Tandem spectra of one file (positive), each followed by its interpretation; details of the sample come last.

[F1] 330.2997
* 330.301	1000 precursor
* 313.191	5
* 313.146	25
* 312.289	25 C19H38NO2+ (loss of H2O)
* 295.194	6
* 286.299	8
* 284.296	104 C18H38NO+ (loss of CH2O2)
* 272.296	15 C17H38NO+ (loss of C2H2O2)
* 268.300	303 C18H38N+ (loss of CH2O3)
* 248.068	7
* 205.085	8
* 149.025	20
* 91.055	15 C7H7+
* 60.083	8
Identity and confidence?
Composition C19H40NO3+; not identified further. Confidence 0.99. tR 0.4 min.

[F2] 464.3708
* 464.373	1000 precursor
* 447.345	946 C26H48NaO4+ (loss of NH3)
* 447.171	191
* 429.336	425
* 411.327	399
* 401.336	124
* 393.322	57
* 387.322	58 C24H44NaO2+ (loss of C2H7NO2)
* 223.169	787
* 205.161	198
* 187.148	118 C14H19+
* 163.148	145 C12H19+
* 153.089	59 C7H14NaO2+
* 149.097	68 C10H13O+
Identity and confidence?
Formula C26H51NO4 ([M+Na]+), rings plus double bonds: 2. No structure assigned. tR 1.6 min.

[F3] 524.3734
* 524.369	1000 precursor
* 507.354	7
* 507.267	13
* 506.428	6
* 506.357	9
* 327.291	17 C20H39O3+ (loss of C6H16NO4P)
* 283.176	5
* 242.278	5
* 198.089	135 C6H17NO4P+
* 184.074	141 C5H15NO4P+
* 139.017	12
* 124.996	7
* 104.106	11 C5H14NO+
* 86.099	7
What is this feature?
Composition C26H55NO7P+; not identified further. Confidence 1.00. tR 2.0 min.

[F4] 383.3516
* 366.348	21
* 365.340	223
* 325.289	24
* 323.223	65
* 296.207	28
* 239.242	63
* 218.959	21
* 127.113	157 C8H15O+
* 109.102	1000 C8H13+
* 88.114	40
* 81.072	52
* 67.057	77
* 59.064	18
* 57.072	39
Which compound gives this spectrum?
Composition C24H47O3+; not identified further. Confidence 1.00. tR 3.6 min.

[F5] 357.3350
* 357.335	84 precursor
* 340.363	71
* 340.331	36
* 339.327	1000 C22H43O2+ (loss of H2O)
* 267.268	200 C18H35O+ (loss of C4H10O2)
* 249.253	33
* 228.136	26
* 227.135	24
* 137.129	38
* 127.085	41
* 102.127	29
* 95.085	43 C7H11+
* 88.114	97
* 71.086	29
What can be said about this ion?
Likely formula C22H44O3 ([M+H]+, ion C22H45O3+). Confidence 0.97. tR 4.8 min.
Ranked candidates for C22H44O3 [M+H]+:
  18% 3-hydroxybutyl octadecanoate, CCCCCCCCCCCCCCCCCC(=O)OCCC(C)O
  4% 2-hydroxybutyl octadecanoate, CCCCCCCCCCCCCCCCCC(=O)OCC(O)CC
  78% something else

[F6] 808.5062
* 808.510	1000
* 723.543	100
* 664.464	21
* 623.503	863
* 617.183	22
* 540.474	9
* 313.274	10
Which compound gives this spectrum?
Fragments are those of a phosphatidylserine. Mass fits PS 38:6, C44H74NO10P, as [M+H]+. tR 5.3 min.

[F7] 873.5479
* 873.540	217
* 756.545	11
* 629.560	11
* 629.545	14
* 613.515	1000
* 611.580	11
* 413.268	17
* 343.261	17
* 327.289	102 C20H39O3+
* 203.181	13
* 88.113	27
What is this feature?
Lipid PI 37:4 (C46H81O13P, [M+H]+); chains and positions are not fixed. Confidence 1.00. tR 5.7 min.

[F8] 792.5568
* 792.552	1000 precursor
* 781.557	7
* 705.580	125
* 704.575	32 C43H79NO4P+ (loss of C2O4)
* 703.579	8
* 339.289	12 C21H39O3+
* 185.076	10
* 184.074	176 C5H15NO4P+
What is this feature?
Tentative composition C45H79NO8P+. tR 5.8 min.

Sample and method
Organism: Homo sapiens
Treatment: rest
Clinical group: scleroderma, high risk, normal pulmonary pressures
Method: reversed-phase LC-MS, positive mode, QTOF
Material: plasma
Project: Metabolomics Workbench ST000763 - GNPS - Untargeted metabolomics and lipidomics of scleroderma PAH discovery cohort
MassIVE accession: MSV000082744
